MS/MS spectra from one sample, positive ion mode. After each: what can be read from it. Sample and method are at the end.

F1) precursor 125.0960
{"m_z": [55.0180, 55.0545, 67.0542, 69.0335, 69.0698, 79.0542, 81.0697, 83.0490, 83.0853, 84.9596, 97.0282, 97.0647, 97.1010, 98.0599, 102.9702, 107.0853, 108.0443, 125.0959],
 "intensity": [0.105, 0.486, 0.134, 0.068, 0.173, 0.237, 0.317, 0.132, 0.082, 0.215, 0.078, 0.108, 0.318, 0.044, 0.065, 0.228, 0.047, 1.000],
 "assignment": ["C3H3O+ (C5H10 lost)", "C4H7+ (C4H6O lost)", "C5H7+ (C3H6O lost)", "C4H5O+ (C4H8 lost)", "C5H9+ (C3H4O lost)", "C6H7+ (C2H6O lost)", "C6H9+ (C2H4O lost)", "C5H7O+ (C3H6 lost)", "C6H11+ (C2H2O lost)", "", "", "C6H9O+ (C2H4 lost)", "C7H13+ (CO lost)", "", "", "C8H11+ (H2O lost)", "", "precursor"]}
Which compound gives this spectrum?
Composition C8H13O+; not identified further. (p = 1.00). Observed at 3.0 min.

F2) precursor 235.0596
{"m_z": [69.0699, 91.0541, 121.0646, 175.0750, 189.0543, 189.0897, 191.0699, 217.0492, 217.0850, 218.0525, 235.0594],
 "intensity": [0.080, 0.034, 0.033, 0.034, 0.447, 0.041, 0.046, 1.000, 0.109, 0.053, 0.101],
 "assignment": ["", "C7H7+", "C8H9O+", "", "C11H9O3+ (CH2O2 lost)", "", "", "C12H9O4+ (H2O lost)", "", "", "precursor"]}
Best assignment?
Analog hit: Tropic acid | O=C(O)C(CO)c1ccccc1 | [M+H-H2O]+ | delta +86.0004 | +C3H2O3. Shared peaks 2, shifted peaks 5. Ion formula C12H11O5+. The formula is firmer than the structure. Observed at 3.0 min.

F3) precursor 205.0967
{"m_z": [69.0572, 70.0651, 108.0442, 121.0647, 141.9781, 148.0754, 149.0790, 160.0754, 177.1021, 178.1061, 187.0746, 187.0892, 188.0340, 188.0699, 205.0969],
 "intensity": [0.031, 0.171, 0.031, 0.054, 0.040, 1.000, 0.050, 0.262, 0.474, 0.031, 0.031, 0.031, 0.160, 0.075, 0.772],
 "assignment": ["", "C4H8N+", "", "C8H9O+ (C3H4N2O lost)", "", "C9H10NO+ (C2H3NO lost)", "", "C10H10NO+ (CH3NO lost)", "C10H13N2O+ (CO lost)", "", "", "", "", "C11H10NO2+ (NH3 lost)", "precursor"]}
What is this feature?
Likely formula C11H12N2O2 ([M+H]+, ion C11H13N2O2+). (p = 0.92). Observed at 3.0 min.

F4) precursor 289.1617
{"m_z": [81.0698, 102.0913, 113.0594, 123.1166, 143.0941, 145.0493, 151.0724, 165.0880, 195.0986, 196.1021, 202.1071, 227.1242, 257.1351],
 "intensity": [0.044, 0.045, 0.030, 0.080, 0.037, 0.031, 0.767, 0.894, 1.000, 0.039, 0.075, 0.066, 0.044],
 "assignment": ["C6H9+", "C5H12NO+", "", "", "", "", "", "", "C7H11N6O+ (C3H10O3 lost)", "", "", "C8H15N6O2+ (C2H6O2 lost)", "C9H17N6O3+ (CH4O lost)"]}
Identity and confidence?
Likely formula C10H20N6O4 ([M+H]+, ion C10H21N6O4+). Class: Organooxygen compounds. (p = 0.94). Observed at 3.1 min.
Possible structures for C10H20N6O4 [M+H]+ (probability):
COCN(CO)c1nc(N)nc(N(COC)COC)n1: 0.50
COCNc1nc(NCOC)nc(N(CO)COC)n1: 0.13
not listed: 0.37

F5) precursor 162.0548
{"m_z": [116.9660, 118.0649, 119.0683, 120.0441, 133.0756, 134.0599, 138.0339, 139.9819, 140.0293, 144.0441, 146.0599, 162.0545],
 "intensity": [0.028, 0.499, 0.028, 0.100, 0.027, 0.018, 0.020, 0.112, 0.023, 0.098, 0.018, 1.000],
 "assignment": ["", "C8H8N+ (CO2 lost)", "", "C7H6NO+ (C2H2O lost)", "", "", "", "", "", "C9H6NO+ (H2O lost)", "", "precursor"]}
Annotation?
Composition C9H8NO2+; not identified further. Class: Indoles and derivatives. (p = 1.00). Observed at 3.1 min.
Possible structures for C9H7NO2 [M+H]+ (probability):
Indole-3-carboxylic acid, O=C(O)c1c[nH]c2ccccc12: 0.30
not listed: 0.70

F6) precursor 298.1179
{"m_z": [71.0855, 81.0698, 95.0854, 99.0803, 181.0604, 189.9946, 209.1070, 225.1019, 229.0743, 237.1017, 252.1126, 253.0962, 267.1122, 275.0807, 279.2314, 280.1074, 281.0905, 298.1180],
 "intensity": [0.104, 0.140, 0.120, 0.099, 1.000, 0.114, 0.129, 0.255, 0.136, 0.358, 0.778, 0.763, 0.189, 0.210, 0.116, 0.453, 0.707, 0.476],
 "assignment": ["", "C6H9+", "C7H11+", "C6H11O+", "C8H9N2O3+", "", "C14H13N2+ (C2H3NO3 lost)", "C14H13N2O+ (C2H3NO2 lost)", "", "C15H13N2O+ (CH3NO2 lost)", "C15H14N3O+ (CH2O2 lost)", "C15H13N2O2+ (CH3NO lost)", "", "", "", "C16H14N3O2+ (H2O lost)", "", "precursor"]}
What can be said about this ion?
Composition C16H16N3O3+; not identified further. (p = 1.00). Observed at 3.2 min.

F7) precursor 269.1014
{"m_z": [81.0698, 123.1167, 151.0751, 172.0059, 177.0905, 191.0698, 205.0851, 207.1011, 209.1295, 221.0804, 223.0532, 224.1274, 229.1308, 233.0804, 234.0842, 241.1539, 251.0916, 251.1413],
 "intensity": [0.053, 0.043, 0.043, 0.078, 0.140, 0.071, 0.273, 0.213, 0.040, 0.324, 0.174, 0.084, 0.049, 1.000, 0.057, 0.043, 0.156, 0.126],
 "assignment": ["C6H9+", "C9H15+", "C9H11O2+", "", "C11H13O2+ (C2H4O4 lost)", "C11H11O3+ (C2H6O3 lost)", "C12H13O3+ (CH2O2 + H2O lost)", "C12H15O3+ (CH2O3 lost)", "", "C12H13O4+ (CH4O2 lost)", "", "", "", "C13H13O4+ (2 H2O lost)", "", "", "C13H15O5+ (H2O lost)", ""]}
What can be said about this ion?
Likely formula C13H16O6 ([M+H]+, ion C13H17O6+). (p = 0.95). Observed at 3.2 min.

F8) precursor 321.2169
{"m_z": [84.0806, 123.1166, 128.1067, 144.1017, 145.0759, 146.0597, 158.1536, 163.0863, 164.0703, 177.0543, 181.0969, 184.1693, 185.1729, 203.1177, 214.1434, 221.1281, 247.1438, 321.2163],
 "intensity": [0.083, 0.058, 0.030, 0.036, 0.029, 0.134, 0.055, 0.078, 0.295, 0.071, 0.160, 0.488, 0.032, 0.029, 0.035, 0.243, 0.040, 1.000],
 "assignment": ["C5H10N+", "C9H15+", "C7H14NO+", "C7H14NO2+", "C9H9N2+", "C9H8NO+", "C9H20NO+", "C9H11N2O+", "C9H10NO2+", "C10H9O3+", "C9H13N2O2+", "C11H22NO+", "", "C12H15N2O+", "C11H20NO3+", "C12H17N2O2+", "C14H19N2O2+ (C4H10O lost)", "precursor"]}
Which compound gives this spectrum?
Best formula C18H28N2O3 as [M+H]+; not identified further. Observed at 3.2 min.

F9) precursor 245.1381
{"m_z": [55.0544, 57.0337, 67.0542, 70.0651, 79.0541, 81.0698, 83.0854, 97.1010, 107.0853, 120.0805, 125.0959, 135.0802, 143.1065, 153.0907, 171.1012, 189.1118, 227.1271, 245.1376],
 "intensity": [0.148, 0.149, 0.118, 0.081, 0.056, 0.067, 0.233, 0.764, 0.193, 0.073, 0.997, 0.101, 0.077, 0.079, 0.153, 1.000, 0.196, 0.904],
 "assignment": ["C4H7+", "C3H5O+", "C5H7+", "", "C6H7+", "C6H9+", "C6H11+", "C7H13+", "C8H11+", "", "C8H13O+", "C9H11O+", "C8H15O2+", "C9H13O2+ (C3H8O3 lost)", "C9H15O3+ (C3H6O2 lost)", "C9H17O4+ (C3H4O lost)", "C12H19O4+ (H2O lost)", "precursor"]}
Best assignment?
Composition C12H21O5+; not identified further. (p = 1.00). Observed at 3.2 min.

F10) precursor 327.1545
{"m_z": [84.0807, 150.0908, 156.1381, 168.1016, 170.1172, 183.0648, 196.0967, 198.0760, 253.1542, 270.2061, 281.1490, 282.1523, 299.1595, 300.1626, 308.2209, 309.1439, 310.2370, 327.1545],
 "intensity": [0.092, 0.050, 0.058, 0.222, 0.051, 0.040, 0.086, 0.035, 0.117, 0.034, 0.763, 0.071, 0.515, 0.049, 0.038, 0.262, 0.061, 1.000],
 "assignment": ["C5H10N+", "C9H12NO+", "C9H18NO+", "C9H14NO2+", "C9H16NO2+", "C9H11O4+", "C10H14NO3+", "C9H12NO4+", "C13H21N2O3+ (C2H2O3 lost)", "", "C14H21N2O4+ (CH2O2 lost)", "", "C14H23N2O5+ (CO lost)", "", "", "C15H21N2O5+ (H2O lost)", "", "precursor"]}
Annotation?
Composition C15H23N2O6+; not identified further. (p = 1.00). Observed at 3.3 min.

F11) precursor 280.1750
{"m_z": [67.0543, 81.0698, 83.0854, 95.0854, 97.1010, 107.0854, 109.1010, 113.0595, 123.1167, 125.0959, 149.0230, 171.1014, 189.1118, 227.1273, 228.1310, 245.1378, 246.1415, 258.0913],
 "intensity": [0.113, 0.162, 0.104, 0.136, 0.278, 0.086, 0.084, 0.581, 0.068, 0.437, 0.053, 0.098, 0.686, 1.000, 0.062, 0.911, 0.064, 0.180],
 "assignment": ["C5H7+", "C6H9+", "C6H11+", "C7H11+", "C7H13+", "C8H11+", "C8H13+", "C6H9O2+", "C9H15+", "C8H13O+", "", "C9H15O3+", "C9H17O4+ (C3H9NO2 lost)", "C12H19O4+ (2 H2O + NH3 lost)", "", "C12H21O5+ (H2O + NH3 lost)", "", ""]}
Which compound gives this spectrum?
Likely formula C12H22O6 ([M+NH4]+, ion C12H26NO6+). (p = 0.97). Observed at 3.4 min.

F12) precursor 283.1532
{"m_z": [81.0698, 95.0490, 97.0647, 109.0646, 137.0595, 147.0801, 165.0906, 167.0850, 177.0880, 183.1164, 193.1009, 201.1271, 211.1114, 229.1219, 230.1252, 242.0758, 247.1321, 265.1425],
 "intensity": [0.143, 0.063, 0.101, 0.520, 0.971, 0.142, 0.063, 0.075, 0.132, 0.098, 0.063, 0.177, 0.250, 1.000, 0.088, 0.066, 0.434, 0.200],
 "assignment": ["C6H9+", "C6H7O+", "C6H9O+", "C7H9O+", "C8H9O2+", "C10H11O+", "C10H13O2+", "C13H11+", "", "C14H15+", "C15H13+ (H10O5 lost)", "C14H17O+ (CH6O4 lost)", "C15H15O+ (H8O4 lost)", "C15H17O2+ (3 H2O lost)", "", "", "C15H19O3+ (2 H2O lost)", "C15H21O4+ (H2O lost)"]}
Identity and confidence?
Composition C15H23O5+; not identified further. (p = 0.99). Observed at 3.4 min.

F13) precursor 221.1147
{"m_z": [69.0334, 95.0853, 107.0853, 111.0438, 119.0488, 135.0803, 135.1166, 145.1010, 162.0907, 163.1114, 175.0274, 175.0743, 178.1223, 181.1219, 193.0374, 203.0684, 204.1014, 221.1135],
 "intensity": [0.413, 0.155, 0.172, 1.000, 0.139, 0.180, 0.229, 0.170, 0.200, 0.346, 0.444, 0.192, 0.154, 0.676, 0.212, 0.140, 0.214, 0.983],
 "assignment": ["C4H5O+", "C7H11+", "C8H11+", "C6H7O2+", "C8H7O+", "C9H11O+ (C2H7NaO2 lost)", "C10H15+ (CH3NaO3 lost)", "C11H13+ (H5NaO3 lost)", "", "C11H15O+ (H3NaO2 lost)", "", "", "", "C11H17O2+ (HNaO lost)", "", "", "", "precursor"]}
Which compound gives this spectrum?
Likely formula C11H18O3 ([M+Na]+, ion C11H18NaO3+). This ion alone may not settle the call. (p = 0.91). Observed at 3.5 min.

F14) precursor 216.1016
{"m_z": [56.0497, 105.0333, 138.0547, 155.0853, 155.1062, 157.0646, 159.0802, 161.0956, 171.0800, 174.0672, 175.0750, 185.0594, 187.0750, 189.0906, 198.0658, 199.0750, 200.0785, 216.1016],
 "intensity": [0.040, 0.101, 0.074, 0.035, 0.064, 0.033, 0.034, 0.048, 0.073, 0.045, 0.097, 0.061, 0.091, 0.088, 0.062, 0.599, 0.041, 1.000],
 "assignment": ["C3H6N+", "C7H5O+", "C7H8NO2+ (C6H6 lost)", "C12H11+ (CH3NO2 lost)", "", "C11H9O+ (C2H5NO lost)", "C11H11O+ (C2H3NO lost)", "C11H13O+ (C2HNO lost)", "C12H11O+ (CH3NO lost)", "", "C11H11O2+ (C2H3N lost)", "C12H9O2+ (CH5N lost)", "C12H11O2+ (CH3N lost)", "C12H13O2+ (HCN lost)", "", "C13H11O2+ (NH3 lost)", "", "precursor"]}
What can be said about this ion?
Likely formula C13H13NO2 ([M+H]+, ion C13H14NO2+). (p = 0.75). Observed at 3.5 min.

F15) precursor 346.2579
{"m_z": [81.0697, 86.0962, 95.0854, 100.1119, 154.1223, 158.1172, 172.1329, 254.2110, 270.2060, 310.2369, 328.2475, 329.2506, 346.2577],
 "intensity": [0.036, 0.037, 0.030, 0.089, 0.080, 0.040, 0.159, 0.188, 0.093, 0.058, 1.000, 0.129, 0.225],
 "assignment": ["", "", "", "C6H14N+", "C9H16NO+", "", "C9H18NO2+", "C15H28NO2+ (C3H8O3 lost)", "C15H28NO3+ (C3H8O2 lost)", "C18H32NO3+ (2 H2O lost)", "C18H34NO4+ (H2O lost)", "", "precursor"]}
Annotation?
Likely formula C18H35NO5 ([M+H]+, ion C18H36NO5+). (p = 0.96). Observed at 3.5 min.

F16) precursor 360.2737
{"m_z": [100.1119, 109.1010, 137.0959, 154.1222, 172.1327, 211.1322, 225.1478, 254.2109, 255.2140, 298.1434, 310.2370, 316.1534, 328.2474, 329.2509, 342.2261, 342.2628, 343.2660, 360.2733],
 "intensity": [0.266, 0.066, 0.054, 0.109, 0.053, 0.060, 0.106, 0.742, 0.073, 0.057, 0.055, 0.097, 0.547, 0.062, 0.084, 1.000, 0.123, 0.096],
 "assignment": ["C6H14N+", "C8H13+", "C9H13O+", "C9H16NO+", "C9H18NO2+", "", "", "C15H28NO2+", "", "", "C18H32NO3+ (CH6O2 lost)", "", "C18H34NO4+ (CH4O lost)", "", "", "C19H36NO4+ (H2O lost)", "", "precursor"]}
What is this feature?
Likely formula C19H37NO5 ([M+H]+, ion C19H38NO5+). (p = 0.92). Observed at 3.6 min.

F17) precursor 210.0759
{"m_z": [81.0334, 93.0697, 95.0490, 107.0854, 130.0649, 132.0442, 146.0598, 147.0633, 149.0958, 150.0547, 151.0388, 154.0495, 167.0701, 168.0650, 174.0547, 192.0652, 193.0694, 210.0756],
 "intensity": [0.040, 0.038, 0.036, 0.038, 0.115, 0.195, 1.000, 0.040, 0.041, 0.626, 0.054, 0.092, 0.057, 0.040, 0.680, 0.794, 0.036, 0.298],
 "assignment": ["C5H5O+", "", "", "", "C9H8N+ (CH4O4 lost)", "C8H6NO+ (C2H6O3 lost)", "C9H8NO+ (CH2O2 + H2O lost)", "", "", "C8H8NO2+ (C2H4O2 lost)", "C8H7O3+ (C2H5NO lost)", "C7H8NO3+ (C3H4O lost)", "C9H11O3+ (HNCO lost)", "C8H10NO3+ (C2H2O lost)", "C10H8NO2+ (2 H2O lost)", "C10H10NO3+ (H2O lost)", "", "precursor"]}
What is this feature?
Likely formula C10H11NO4 ([M+H]+, ion C10H12NO4+). (p = 0.97). Observed at 3.6 min.

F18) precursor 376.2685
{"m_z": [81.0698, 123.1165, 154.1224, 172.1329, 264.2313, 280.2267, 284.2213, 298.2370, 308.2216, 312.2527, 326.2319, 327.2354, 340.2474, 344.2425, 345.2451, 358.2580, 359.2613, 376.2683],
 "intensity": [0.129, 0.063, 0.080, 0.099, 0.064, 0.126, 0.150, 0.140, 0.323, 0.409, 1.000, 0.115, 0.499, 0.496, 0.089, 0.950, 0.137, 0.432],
 "assignment": ["C6H9+", "C9H15+", "C9H16NO+", "C9H18NO2+", "C17H30NO+", "C17H30NO2+ (C2H8O4 lost)", "C16H30NO3+ (C3H8O3 lost)", "C17H32NO3+ (C2H6O3 lost)", "C18H30NO3+ (CH8O3 lost)", "C18H34NO3+ (CH2O2 + H2O lost)", "C18H32NO4+ (CH6O2 lost)", "", "C19H34NO4+ (2 H2O lost)", "C18H34NO5+ (CH4O lost)", "", "C19H36NO5+ (H2O lost)", "", "precursor"]}
Which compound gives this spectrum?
Likely formula C19H37NO6 ([M+H]+, ion C19H38NO6+). (p = 0.91). Observed at 3.6 min.

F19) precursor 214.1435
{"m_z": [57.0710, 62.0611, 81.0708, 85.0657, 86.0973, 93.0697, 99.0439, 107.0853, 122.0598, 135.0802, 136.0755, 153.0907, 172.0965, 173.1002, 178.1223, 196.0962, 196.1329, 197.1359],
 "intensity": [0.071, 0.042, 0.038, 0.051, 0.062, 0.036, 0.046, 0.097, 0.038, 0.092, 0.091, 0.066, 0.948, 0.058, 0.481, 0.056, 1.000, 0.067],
 "assignment": ["", "", "", "", "C5H12N+", "", "C5H7O2+", "C8H11+", "", "C9H11O+ (C2H9NO2 lost)", "C8H10NO+ (C3H10O2 lost)", "C9H13O2+ (C2H7NO lost)", "C8H14NO3+ (C3H6 lost)", "", "C11H16NO+ (2 H2O lost)", "", "C11H18NO2+ (H2O lost)", ""]}
What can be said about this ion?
Likely formula C11H19NO3 ([M+H]+, ion C11H20NO3+). (p = 0.83). Observed at 3.6 min.

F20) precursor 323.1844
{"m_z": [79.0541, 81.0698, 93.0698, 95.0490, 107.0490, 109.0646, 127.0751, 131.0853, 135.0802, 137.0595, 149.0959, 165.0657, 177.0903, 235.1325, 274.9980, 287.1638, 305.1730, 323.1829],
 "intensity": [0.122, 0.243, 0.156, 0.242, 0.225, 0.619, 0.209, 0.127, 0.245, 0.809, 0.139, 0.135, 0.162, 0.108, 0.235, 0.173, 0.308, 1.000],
 "assignment": ["C6H7+", "C6H9+", "C7H9+", "C6H7O+", "C7H7O+", "C7H9O+", "C7H11O2+", "C10H11+", "C9H11O+", "C8H9O2+", "C10H13O+", "", "C11H13O2+", "C14H19O3+ (C4H8O2 lost)", "", "C18H23O3+ (2 H2O lost)", "", "precursor"]}
What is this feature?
Composition C18H27O5+; not identified further. (p = 0.99). Observed at 3.7 min.

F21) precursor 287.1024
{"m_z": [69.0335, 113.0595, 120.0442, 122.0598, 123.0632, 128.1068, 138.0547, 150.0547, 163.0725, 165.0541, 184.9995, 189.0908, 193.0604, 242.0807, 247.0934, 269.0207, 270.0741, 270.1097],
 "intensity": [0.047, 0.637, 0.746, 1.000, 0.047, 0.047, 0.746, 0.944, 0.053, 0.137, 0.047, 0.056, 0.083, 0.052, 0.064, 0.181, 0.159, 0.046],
 "assignment": ["C4H5O+", "C6H9O2+", "C7H6NO+", "C7H8NO+", "", "", "C7H8NO2+", "C8H8NO2+", "", "C9H9O3+", "", "C12H13O2+ (C3H2N2O2 lost)", "C9H9N2O3+ (C6H6O lost)", "C14H12NO3+ (CH3NO lost)", "", "", "", ""]}
Identity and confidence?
Composition C15H15N2O4+; not identified further. (p = 0.99). Observed at 3.7 min.

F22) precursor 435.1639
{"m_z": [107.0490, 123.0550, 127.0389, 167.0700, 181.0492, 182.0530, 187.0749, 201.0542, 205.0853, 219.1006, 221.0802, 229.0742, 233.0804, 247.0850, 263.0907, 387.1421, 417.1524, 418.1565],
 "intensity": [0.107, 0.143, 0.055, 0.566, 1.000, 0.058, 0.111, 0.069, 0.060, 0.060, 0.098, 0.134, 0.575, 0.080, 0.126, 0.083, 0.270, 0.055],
 "assignment": ["C7H7O+", "", "C6H7O3+", "C9H11O3+", "C9H9O4+", "", "C12H11O2+", "C12H9O3+", "C12H13O3+", "C13H15O3+", "C12H13O4+", "", "C13H13O4+", "", "C14H15O5+", "C21H23O7+ (CH4O2 lost)", "C22H25O8+ (H2O lost)", ""]}
What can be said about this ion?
Likely formula C22H26O9 ([M+H]+, ion C22H27O9+). Class: Furanoid lignans. (p = 0.97). Observed at 3.7 min.
Possible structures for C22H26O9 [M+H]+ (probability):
Ciwujiatone, COc1cc(C(=O)C2COC(c3cc(OC)c(O)c(OC)c3)C2CO)cc(OC)c1O: 0.45
COc1cc(C2OCC3C2COC3(O)c2cc(OC)c(O)c(OC)c2)cc(OC)c1O (in silico): 0.03
not listed: 0.52

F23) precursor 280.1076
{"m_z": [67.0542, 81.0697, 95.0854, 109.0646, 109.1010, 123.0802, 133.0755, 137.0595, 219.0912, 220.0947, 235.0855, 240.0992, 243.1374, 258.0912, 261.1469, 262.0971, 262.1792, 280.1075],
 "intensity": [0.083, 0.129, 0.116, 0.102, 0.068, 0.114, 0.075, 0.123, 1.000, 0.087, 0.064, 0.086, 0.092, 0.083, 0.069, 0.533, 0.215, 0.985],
 "assignment": ["C5H7+", "C6H9+", "", "C7H9O+", "", "", "C8H9N2+", "C8H9O2+", "C15H11N2+ (CH3NO2 lost)", "", "C15H11N2O+ (CH3NO lost)", "", "", "", "", "C16H12N3O+ (H2O lost)", "", "precursor"]}
Identity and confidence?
Formula only (level 4): C16H13N3O2, [M+H]+. Observed at 3.7 min.

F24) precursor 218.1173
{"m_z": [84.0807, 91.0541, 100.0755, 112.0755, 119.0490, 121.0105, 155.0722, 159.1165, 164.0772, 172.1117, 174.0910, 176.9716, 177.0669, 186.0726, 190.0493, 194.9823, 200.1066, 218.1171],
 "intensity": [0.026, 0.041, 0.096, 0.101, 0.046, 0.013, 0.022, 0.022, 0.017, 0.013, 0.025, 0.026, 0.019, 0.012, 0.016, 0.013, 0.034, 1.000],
 "assignment": ["C5H10N+", "C7H7+", "C5H10NO+", "C6H10NO+", "C8H7O+ (C5H9NO lost)", "", "C11H9N+•", "C12H15+ (CHNO2 lost)", "", "C12H14N+ (CH2O2 lost)", "C11H12NO+ (C2H4O lost)", "", "", "", "", "", "C13H14NO+ (H2O lost)", "precursor"]}
Identity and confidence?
Likely formula C13H15NO2 ([M+H]+, ion C13H16NO2+). (p = 0.80). Observed at 3.7 min.
Possible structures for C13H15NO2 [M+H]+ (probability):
1-phenacylpiperidin-2-one, O=C(CN1CCCCC1=O)c1ccccc1: 0.40
not listed: 0.60

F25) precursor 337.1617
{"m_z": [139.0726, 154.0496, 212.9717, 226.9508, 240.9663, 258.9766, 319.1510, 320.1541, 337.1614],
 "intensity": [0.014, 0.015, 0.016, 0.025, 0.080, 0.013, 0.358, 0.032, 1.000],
 "assignment": ["C6H12NaO2+", "", "", "", "", "", "C16H24NaO5+ (H2O lost)", "", "precursor"]}
Annotation?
Composition C16H26NaO6+; not identified further. (p = 0.93). Observed at 3.8 min.

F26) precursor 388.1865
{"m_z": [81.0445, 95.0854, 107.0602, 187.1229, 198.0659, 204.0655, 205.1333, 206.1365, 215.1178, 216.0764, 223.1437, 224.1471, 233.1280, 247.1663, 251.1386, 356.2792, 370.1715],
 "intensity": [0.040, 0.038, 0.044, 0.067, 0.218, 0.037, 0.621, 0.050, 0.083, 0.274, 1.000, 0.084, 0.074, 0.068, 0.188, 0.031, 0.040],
 "assignment": ["", "", "C6H7N2+", "C12H15N2+", "C11H8N3O+", "", "C12H17N2O+", "", "C13H15N2O+", "C11H10N3O2+", "C12H19N2O2+", "", "C13H17N2O2+", "", "C13H19N2O3+", "", ""]}
Which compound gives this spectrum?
Likely formula C20H25N3O5 ([M+H]+, ion C20H26N3O5+). Class: Benzene and substituted derivatives. (p = 0.92). Observed at 3.8 min.

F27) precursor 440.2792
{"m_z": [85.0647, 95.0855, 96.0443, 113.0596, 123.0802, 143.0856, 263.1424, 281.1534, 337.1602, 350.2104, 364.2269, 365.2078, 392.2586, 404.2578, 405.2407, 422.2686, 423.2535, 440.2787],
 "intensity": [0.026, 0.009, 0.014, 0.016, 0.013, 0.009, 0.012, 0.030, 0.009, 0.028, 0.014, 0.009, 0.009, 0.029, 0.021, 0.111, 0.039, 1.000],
 "assignment": ["C5H9O+", "C7H11+", "C5H6NO+", "C6H9O2+", "C8H11O+", "C11H11+", "C19H19O+", "C19H21O2+", "", "C23H28NO2+ (C4H10O2 lost)", "C24H30NO2+ (C3H8O2 lost)", "", "C26H34NO2+ (CH4O2 lost)", "C27H34NO2+ (2 H2O lost)", "C27H33O3+ (H2O + NH3 lost)", "C27H36NO3+ (H2O lost)", "C27H35O4+ (NH3 lost)", "precursor"]}
What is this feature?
Ion formula probably C27H38NO4+. (p = 0.78). Observed at 3.9 min.

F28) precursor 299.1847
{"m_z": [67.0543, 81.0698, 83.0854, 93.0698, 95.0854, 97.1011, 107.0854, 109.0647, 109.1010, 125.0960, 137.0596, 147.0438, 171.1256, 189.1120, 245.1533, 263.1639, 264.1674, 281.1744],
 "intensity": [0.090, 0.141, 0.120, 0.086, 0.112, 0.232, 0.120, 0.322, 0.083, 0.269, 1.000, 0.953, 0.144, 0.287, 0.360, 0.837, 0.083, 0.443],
 "assignment": ["C5H7+", "C6H9+", "C6H11+", "C7H9+", "C7H11+", "C7H13+", "C8H11+", "C7H9O+", "C8H13+", "C8H13O+", "C8H9O2+", "C9H7O2+", "", "C9H17O4+", "C16H21O2+ (3 H2O lost)", "C16H23O3+ (2 H2O lost)", "", "C16H25O4+ (H2O lost)"]}
Annotation?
Composition C16H27O5+; not identified further. (p = 0.99). Observed at 3.9 min.

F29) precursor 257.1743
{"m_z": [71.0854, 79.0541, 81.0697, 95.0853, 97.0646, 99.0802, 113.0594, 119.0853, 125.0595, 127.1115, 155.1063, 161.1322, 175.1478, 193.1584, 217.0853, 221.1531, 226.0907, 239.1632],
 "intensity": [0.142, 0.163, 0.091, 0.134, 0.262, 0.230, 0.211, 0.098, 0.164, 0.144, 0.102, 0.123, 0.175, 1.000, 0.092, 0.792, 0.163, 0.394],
 "assignment": ["C5H11+", "C6H7+", "C6H9+", "C7H11+", "C6H9O+", "C6H11O+", "C6H9O2+", "C9H11+", "C7H9O2+", "C8H15O+", "C9H15O2+", "C12H17+ (C2H8O4 lost)", "C13H19+ (CH6O4 lost)", "C13H21O+ (CH2O2 + H2O lost)", "", "C14H21O2+ (2 H2O lost)", "", "C14H23O3+ (H2O lost)"]}
Best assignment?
Composition C14H25O4+; not identified further. (p = 1.00). Observed at 4.0 min.

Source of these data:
Species: Alternaria
Mass spectrometer: Q Exactive
Sample: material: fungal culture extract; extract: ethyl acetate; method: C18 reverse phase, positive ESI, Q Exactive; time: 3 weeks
Project: Chemical and Genetic Fungal Diversity
Tags: LCMS, ALTERNARIA
Accession: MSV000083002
